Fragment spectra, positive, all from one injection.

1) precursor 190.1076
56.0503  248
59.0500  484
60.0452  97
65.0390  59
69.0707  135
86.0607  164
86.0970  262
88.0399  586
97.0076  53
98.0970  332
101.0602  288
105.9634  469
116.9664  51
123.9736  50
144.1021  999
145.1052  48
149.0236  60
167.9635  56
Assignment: Ion formula C8H16NO4+; adduct and structure open. Likely class: Carboxylic acids and derivatives. RT = 1.8 min.
Annotated peaks: 144.1021: C7H14NO2+; 101.0602: C5H9O2+; 98.0970: C6H12N+; 88.0399: C3H6NO2+; 86.0970: C5H12N+; 86.0607: C4H8NO+; 69.0707: C5H9+; 65.0390: C5H5+; 60.0452: C2H6NO+; 59.0500: C3H7O+; 56.0503: C3H6N+

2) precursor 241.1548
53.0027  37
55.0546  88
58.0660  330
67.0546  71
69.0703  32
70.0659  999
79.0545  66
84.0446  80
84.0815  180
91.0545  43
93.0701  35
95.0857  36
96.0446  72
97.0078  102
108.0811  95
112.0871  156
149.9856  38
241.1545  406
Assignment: Ion formula C12H21N2O3+; adduct and structure open. RT = 1.8 min.
Annotated peaks: 241.1545: precursor; 108.0811: C7H10N+; 96.0446: C5H6NO+; 91.0545: C7H7+; 84.0815: C5H10N+; 84.0446: C4H6NO+; 79.0545: C6H7+; 70.0659: C4H8N+; 67.0546: C5H7+; 58.0660: C3H8N+; 55.0546: C4H7+

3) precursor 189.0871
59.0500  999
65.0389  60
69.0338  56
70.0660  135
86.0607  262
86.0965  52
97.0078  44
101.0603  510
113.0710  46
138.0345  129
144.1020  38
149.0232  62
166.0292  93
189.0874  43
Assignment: Ion formula C7H13N2O4+; adduct and structure open. RT = 1.7 min.
Annotated peaks: 189.0874: precursor; 113.0710: C5H9N2O+; 101.0603: C5H9O2+; 86.0965: C5H12N+; 86.0607: C4H8NO+; 70.0660: C4H8N+; 69.0338: C4H5O+; 65.0389: C5H5+; 59.0500: C3H7O+

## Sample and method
MS platform: Thermo-Fisher Q-Orbitrap MS/MS
Preparation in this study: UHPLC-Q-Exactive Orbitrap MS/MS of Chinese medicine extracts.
Study design: Non-targeted UHPLC-Q-Exactive screening of pyrrolizidine alkaloids in Chinese medicinal plants. Runs are plant extracts.
Title: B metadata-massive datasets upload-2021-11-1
